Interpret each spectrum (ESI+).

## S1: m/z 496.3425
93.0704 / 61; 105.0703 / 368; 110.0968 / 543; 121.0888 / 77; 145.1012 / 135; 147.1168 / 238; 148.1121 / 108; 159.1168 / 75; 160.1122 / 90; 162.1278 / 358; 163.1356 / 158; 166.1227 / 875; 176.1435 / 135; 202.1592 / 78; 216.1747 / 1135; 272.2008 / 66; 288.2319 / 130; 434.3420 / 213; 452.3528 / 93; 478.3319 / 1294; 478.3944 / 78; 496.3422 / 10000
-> The ion is C31H46NO4+. Observed at 8.6 min.
Peak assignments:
m/z 93.0704 C7H9+
m/z 105.0703 C8H9+
m/z 110.0968 C7H12N+
m/z 145.1012 C11H13+
m/z 147.1168 C11H15+
m/z 148.1121 C10H14N+
m/z 159.1168 C12H15+
m/z 160.1122 C11H14N+
m/z 162.1278 C11H16N+
m/z 163.1356 C11H17N+•
m/z 166.1227 C10H16NO+
m/z 176.1435 C12H18N+
m/z 202.1592 C14H20N+
m/z 216.1747 C15H22N+
m/z 434.3420 C30H44NO+ (loss of CH2O3)
m/z 452.3528 C30H46NO2+ (loss of CO2)
m/z 478.3319 C31H44NO3+ (loss of H2O)
m/z 496.3422 C31H46NO4+ (precursor)

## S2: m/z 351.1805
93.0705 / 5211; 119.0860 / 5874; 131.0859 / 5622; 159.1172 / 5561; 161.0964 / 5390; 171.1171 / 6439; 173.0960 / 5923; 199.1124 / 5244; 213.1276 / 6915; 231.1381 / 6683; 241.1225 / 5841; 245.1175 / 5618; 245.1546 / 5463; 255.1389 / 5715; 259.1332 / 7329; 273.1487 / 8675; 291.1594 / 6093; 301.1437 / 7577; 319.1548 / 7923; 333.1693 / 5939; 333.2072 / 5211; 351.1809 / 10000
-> Likely formula C19H26O6 ([M+H]+, ion C19H27O6+). Observed at 8.6 min.
Peak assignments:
m/z 93.0705 C7H9+
m/z 119.0860 C9H11+
m/z 131.0859 C10H11+
m/z 159.1172 C12H15+ (loss of C7H12O6)
m/z 161.0964 C11H13O+ (loss of C8H14O5)
m/z 171.1171 C13H15+ (loss of C6H12O6)
m/z 173.0960 C12H13O+ (loss of C7H14O5)
m/z 199.1124 C14H15O+ (loss of C5H12O5)
m/z 213.1276 C15H17O+ (loss of C4H10O5)
m/z 231.1381 C15H19O2+ (loss of C4H8O4)
m/z 241.1225 C16H17O2+ (loss of C3H10O4)
m/z 245.1175 C15H17O3+ (loss of C4H10O3)
m/z 245.1546 C16H21O2+ (loss of C3H6O4)
m/z 255.1389 C17H19O2+ (loss of C2H8O4)
m/z 259.1332 C16H19O3+ (loss of C3H8O3)
m/z 273.1487 C17H21O3+ (loss of C2H6O3)
m/z 291.1594 C17H23O4+ (loss of C2H4O2)
m/z 301.1437 C18H21O4+ (loss of CH6O2)
m/z 319.1548 C18H23O5+ (loss of CH4O)
m/z 351.1809 C19H27O6+ (precursor)

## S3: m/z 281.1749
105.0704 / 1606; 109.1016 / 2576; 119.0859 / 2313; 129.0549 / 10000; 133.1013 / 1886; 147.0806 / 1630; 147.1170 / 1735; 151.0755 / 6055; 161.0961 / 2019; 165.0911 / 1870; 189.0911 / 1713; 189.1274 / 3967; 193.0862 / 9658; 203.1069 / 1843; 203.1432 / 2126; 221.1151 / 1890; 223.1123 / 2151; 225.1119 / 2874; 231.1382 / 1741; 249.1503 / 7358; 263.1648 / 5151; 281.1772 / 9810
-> The ion is C16H25O4+. Observed at 8.7 min.
Peak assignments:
m/z 105.0704 C8H9+ (loss of C8H16O4)
m/z 109.1016 C8H13+ (loss of C8H12O4)
m/z 119.0859 C9H11+ (loss of C7H14O4)
m/z 129.0549 C6H9O3+ (loss of C10H16O)
m/z 133.1013 C10H13+ (loss of C6H12O4)
m/z 147.0806 C10H11O+ (loss of C6H14O3)
m/z 147.1170 C11H15+ (loss of C5H10O4)
m/z 151.0755 C9H11O2+ (loss of C7H14O2)
m/z 161.0961 C11H13O+ (loss of C5H12O3)
m/z 165.0911 C10H13O2+ (loss of C6H12O2)
m/z 189.1274 C13H17O+ (loss of C3H8O3)
m/z 193.0862 C11H13O3+ (loss of C5H12O)
m/z 203.1069 C13H15O2+ (loss of C3H10O2)
m/z 203.1432 C14H19O+ (loss of C2H6O3)
m/z 231.1382 C15H19O2+ (loss of CH6O2)
m/z 249.1503 C15H21O3+ (loss of CH4O)
m/z 263.1648 C16H23O3+ (loss of H2O)
m/z 281.1772 C16H25O4+ (precursor)

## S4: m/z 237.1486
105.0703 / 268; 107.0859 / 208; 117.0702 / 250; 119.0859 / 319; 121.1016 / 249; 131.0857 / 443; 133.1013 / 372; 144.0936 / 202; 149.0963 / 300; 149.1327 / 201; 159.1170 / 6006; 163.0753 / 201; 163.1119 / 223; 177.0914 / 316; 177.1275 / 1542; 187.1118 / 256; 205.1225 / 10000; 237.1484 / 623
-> Likely formula C14H20O3 ([M+H]+, ion C14H21O3+). Observed at 8.8 min.
Peak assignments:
m/z 131.0857 C10H11+ (loss of C4H10O3)
m/z 159.1170 C12H15+ (loss of C2H6O3)
m/z 177.1275 C12H17O+ (loss of C2H4O2)
m/z 205.1225 C13H17O2+ (loss of CH4O)
m/z 237.1484 C14H21O3+ (precursor)

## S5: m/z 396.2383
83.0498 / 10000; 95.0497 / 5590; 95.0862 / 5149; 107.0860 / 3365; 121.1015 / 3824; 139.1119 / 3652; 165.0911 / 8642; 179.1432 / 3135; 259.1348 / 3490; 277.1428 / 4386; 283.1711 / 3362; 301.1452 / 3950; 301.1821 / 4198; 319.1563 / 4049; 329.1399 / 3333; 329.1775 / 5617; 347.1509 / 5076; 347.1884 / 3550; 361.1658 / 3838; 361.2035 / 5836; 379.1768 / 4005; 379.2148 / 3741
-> Likely formula C21H30O6 ([M+NH4]+, ion C21H34NO6+). Observed at 8.8 min.
Peak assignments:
m/z 83.0498 C5H7O+
m/z 95.0497 C6H7O+
m/z 95.0862 C7H11+
m/z 107.0860 C8H11+
m/z 121.1015 C9H13+
m/z 139.1119 C9H15O+
m/z 165.0911 C10H13O2+
m/z 179.1432 C12H19O+
m/z 283.1711 C19H23O2+ (loss of C2H11NO4)
m/z 301.1452 C18H21O4+ (loss of C3H13NO2)
m/z 319.1563 C18H23O5+ (loss of C3H11NO)
m/z 361.2035 C21H29O5+ (loss of H2O + NH3)

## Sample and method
Source given for the study: environmental samples
Acquired on: Q Exactive
Study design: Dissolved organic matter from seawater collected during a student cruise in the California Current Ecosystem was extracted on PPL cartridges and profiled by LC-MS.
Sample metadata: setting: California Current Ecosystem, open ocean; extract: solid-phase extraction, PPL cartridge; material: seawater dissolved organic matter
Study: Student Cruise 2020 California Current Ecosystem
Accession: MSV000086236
